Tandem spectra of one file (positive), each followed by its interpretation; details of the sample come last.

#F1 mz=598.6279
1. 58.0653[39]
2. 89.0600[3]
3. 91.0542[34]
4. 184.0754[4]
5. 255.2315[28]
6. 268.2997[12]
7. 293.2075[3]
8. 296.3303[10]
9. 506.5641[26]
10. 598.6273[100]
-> Ion C42H80N+, likely [M]+ of C42H80N; structure open. Estimated probability 0.92. It comes off at 542 s.
Candidates for C42H80N [M]+, with the chance of each: CCCCCCCCCCCCCCCCCC[N+](C)(CCCCCCCCCCCCCCCC)Cc1ccccc1 (in silico) 0.19 | benzyl-di(heptadecyl)-methylazanium, CCCCCCCCCCCCCCCCC[N+](C)(CCCCCCCCCCCCCCCCC)Cc1ccccc1 0.07 | something else 0.74
Fragment ions: m/z 58.0653 C3H8N+ | m/z 91.0542 C7H7+ | m/z 268.2997 C18H38N+ | m/z 296.3303 C20H42N+ | m/z 506.5641 C35H72N+ | m/z 598.6273 C42H80N+ precursor

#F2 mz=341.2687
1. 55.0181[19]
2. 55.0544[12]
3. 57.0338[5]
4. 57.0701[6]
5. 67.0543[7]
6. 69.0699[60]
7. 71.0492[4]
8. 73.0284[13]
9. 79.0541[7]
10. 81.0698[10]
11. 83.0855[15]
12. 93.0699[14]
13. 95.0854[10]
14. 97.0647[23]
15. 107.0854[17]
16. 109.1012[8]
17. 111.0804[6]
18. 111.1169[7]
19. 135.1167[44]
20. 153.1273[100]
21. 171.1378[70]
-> Composition C20H37O4+; not identified further. Estimated probability 1.00. It comes off at 473 s.
Fragment ions: m/z 55.0181 C3H3O+ | m/z 55.0544 C4H7+ | m/z 57.0338 C3H5O+ | m/z 57.0701 C4H9+ | m/z 67.0543 C5H7+ | m/z 69.0699 C5H9+ | m/z 71.0492 C4H7O+ | m/z 73.0284 C3H5O2+ | m/z 79.0541 C6H7+ | m/z 81.0698 C6H9+ | m/z 83.0855 C6H11+ | m/z 93.0699 C7H9+ | m/z 95.0854 C7H11+ | m/z 97.0647 C6H9O+ | m/z 107.0854 C8H11+ | m/z 109.1012 C8H13+ | m/z 111.0804 C7H11O+ | m/z 111.1169 C8H15+ | m/z 135.1167 C10H15+ | m/z 153.1273 C10H17O+ | m/z 171.1378 C10H19O2+

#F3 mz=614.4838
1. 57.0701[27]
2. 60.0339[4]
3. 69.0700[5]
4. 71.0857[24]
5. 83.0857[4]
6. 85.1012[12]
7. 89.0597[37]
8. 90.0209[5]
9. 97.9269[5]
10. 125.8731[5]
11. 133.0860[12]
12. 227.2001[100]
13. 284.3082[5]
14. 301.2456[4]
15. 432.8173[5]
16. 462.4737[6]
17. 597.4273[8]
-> Ion C31H68NO10+, likely [M+NH4]+ of C31H64O10; structure open. Class: Organooxygen compounds. Estimated probability 0.92. It comes off at 497 s.
Candidates for C31H64O10 [M+NH4]+, with the chance of each: CCCCCCCCCCCCCOCCOCCOCCOCCOCCOCCOCCOCCOCCO 0.25 | CC(C)CCCCCCCCCCOCCOCCOCCOCCOCCOCCOCCOCCOCCO 0.07 | something else 0.68
Fragment ions: m/z 57.0701 C4H9+ | m/z 69.0700 C5H9+ | m/z 71.0857 C5H11+ | m/z 83.0857 C6H11+ | m/z 85.1012 C6H13+ | m/z 89.0597 C4H9O2+ | m/z 133.0860 C6H13O3+ | m/z 227.2001 C14H27O2+

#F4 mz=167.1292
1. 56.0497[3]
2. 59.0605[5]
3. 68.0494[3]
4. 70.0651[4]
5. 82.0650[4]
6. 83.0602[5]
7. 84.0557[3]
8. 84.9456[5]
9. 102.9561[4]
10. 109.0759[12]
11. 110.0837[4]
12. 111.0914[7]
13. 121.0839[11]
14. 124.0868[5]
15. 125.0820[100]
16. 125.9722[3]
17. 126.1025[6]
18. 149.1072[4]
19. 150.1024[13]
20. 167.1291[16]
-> Ion C8H15N4+, likely [M+H]+ of C8H14N4; structure open. Estimated probability 0.87. It comes off at 541 s.
Fragment ions: m/z 59.0605 C2H7N2+ | m/z 70.0651 C4H8N+ | m/z 82.0650 C5H8N+ | m/z 83.0602 C4H7N2+ | m/z 109.0759 C6H9N2+ | m/z 111.0914 C6H11N2+ | m/z 124.0868 C6H10N3+ | m/z 125.0820 C5H9N4+ | m/z 126.1025 C6H12N3+ | m/z 150.1024 C8H12N3+ | m/z 167.1291 C8H15N4+ precursor

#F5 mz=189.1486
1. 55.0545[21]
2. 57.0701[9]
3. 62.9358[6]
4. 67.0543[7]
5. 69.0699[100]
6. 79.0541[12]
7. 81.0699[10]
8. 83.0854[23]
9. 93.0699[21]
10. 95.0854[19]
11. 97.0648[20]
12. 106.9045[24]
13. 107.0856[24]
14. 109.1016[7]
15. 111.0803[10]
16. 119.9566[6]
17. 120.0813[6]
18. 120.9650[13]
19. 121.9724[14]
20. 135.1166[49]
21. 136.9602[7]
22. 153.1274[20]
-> Composition C10H21O3+; not identified further. Estimated probability 1.00. It comes off at 475 s.
Fragment ions: m/z 55.0545 C4H7+ | m/z 57.0701 C4H9+ | m/z 67.0543 C5H7+ | m/z 69.0699 C5H9+ | m/z 79.0541 C6H7+ | m/z 81.0699 C6H9+ | m/z 83.0854 C6H11+ | m/z 93.0699 C7H9+ | m/z 95.0854 C7H11+ | m/z 97.0648 C6H9O+ | m/z 107.0856 C8H11+ | m/z 109.1016 C8H13+ | m/z 111.0803 C7H11O+ | m/z 135.1166 C10H15+ | m/z 153.1274 C10H17O+

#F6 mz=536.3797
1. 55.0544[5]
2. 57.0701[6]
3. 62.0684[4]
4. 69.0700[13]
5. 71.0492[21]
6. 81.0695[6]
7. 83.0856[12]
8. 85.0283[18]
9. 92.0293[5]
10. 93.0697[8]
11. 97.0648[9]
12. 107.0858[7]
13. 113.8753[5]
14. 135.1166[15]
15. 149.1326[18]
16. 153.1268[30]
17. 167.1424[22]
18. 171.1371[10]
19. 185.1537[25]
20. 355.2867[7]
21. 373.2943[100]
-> Ion C27H54NO9+, likely [M+NH4]+ of C27H50O9; structure open. Estimated probability 0.98. It comes off at 491 s.
Candidates for C27H50O9 [M+NH4]+, with the chance of each: CCCCCCCCC(CC(=O)OC(CCCCCCC)CC(=O)O)OC1OC(C)C(O)C(O)C1O 0.07 | CCCCCCCCC(CC(=O)O)OC(=O)CC(CCCCCCC)OC1OC(C)C(O)C(O)C1O (in silico) 0.03 | something else 0.90
Fragment ions: m/z 55.0544 C4H7+ | m/z 57.0701 C4H9+ | m/z 69.0700 C5H9+ | m/z 71.0492 C4H7O+ | m/z 81.0695 C6H9+ | m/z 83.0856 C6H11+ | m/z 85.0283 C4H5O2+ | m/z 93.0697 C7H9+ | m/z 97.0648 C6H9O+ | m/z 107.0858 C8H11+ | m/z 135.1166 C10H15+ | m/z 149.1326 C11H17+ | m/z 153.1268 C10H17O+ | m/z 167.1424 C11H19O+ | m/z 171.1371 C10H19O2+ | m/z 185.1537 C11H21O2+ | m/z 373.2943 C21H41O5+

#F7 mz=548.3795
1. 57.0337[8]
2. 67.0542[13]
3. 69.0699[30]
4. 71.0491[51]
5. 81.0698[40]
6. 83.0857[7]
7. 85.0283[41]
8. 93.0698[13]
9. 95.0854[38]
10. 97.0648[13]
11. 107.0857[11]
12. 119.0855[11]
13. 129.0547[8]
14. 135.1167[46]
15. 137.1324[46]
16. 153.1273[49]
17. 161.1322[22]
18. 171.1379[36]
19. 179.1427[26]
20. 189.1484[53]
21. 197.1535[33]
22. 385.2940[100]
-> Composition C28H54NO9+; not identified further. Estimated probability 1.00. It comes off at 491 s.
Fragment ions: m/z 57.0337 C3H5O+ | m/z 67.0542 C5H7+ | m/z 69.0699 C5H9+ | m/z 71.0491 C4H7O+ | m/z 81.0698 C6H9+ | m/z 83.0857 C6H11+ | m/z 85.0283 C4H5O2+ | m/z 93.0698 C7H9+ | m/z 95.0854 C7H11+ | m/z 97.0648 C6H9O+ | m/z 107.0857 C8H11+ | m/z 119.0855 C9H11+ | m/z 129.0547 C6H9O3+ | m/z 135.1167 C10H15+ | m/z 137.1324 C10H17+ | m/z 153.1273 C10H17O+ | m/z 161.1322 C12H17+ | m/z 171.1379 C10H19O2+ | m/z 179.1427 C12H19O+ | m/z 189.1484 C10H21O3+ | m/z 197.1535 C12H21O2+ | m/z 385.2940 C22H41O5+

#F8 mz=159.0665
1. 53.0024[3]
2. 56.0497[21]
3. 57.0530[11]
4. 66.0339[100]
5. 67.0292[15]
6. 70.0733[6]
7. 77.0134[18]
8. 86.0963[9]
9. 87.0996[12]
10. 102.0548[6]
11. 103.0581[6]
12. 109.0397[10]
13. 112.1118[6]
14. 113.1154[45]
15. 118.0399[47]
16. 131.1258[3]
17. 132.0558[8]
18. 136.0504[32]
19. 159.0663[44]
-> Composition C8H7N4+; not identified further. Estimated probability 0.94. It comes off at 601 s.
Fragment ions: m/z 66.0339 C4H4N+ | m/z 67.0292 C3H3N2+ | m/z 77.0134 C4HN2+ | m/z 118.0399 C6H4N3+ | m/z 132.0558 C7H6N3+ | m/z 159.0663 C8H7N4+ precursor

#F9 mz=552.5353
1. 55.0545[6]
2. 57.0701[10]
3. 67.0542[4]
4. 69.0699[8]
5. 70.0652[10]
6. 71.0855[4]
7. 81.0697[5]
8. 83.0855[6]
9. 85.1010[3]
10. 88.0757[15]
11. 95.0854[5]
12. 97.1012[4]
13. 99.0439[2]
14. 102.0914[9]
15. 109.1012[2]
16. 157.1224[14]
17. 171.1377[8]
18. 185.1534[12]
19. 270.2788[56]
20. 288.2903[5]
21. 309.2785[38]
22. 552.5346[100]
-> Best ion formula, uncertain: C35H70NO3+. Estimated probability 0.80. It comes off at 515 s.
Fragment ions: m/z 55.0545 C4H7+ | m/z 57.0701 C4H9+ | m/z 67.0542 C5H7+ | m/z 69.0699 C5H9+ | m/z 70.0652 C4H8N+ | m/z 71.0855 C5H11+ | m/z 81.0697 C6H9+ | m/z 83.0855 C6H11+ | m/z 85.1010 C6H13+ | m/z 88.0757 C4H10NO+ | m/z 95.0854 C7H11+ | m/z 97.1012 C7H13+ | m/z 102.0914 C5H12NO+ | m/z 109.1012 C8H13+ | m/z 157.1224 C9H17O2+ | m/z 171.1377 C10H19O2+ | m/z 185.1534 C11H21O2+ | m/z 270.2788 C17H36NO+ | m/z 288.2903 C17H38NO2+ | m/z 309.2785 C20H37O2+ | m/z 552.5346 C35H70NO3+ precursor

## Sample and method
Species: Pseudomonas aeruginosa
MS platform: Q Exactive
Study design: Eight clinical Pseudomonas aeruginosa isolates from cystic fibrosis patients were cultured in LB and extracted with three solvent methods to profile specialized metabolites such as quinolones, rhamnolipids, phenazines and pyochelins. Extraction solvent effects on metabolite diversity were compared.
Health: cystic fibrosis clinical isolate
Medium: Lysogeny Broth (LB)
Material: culture
Extract: ethanol
Strain: isolate VVP77
Data set: P aeruginosa specialized metabolome
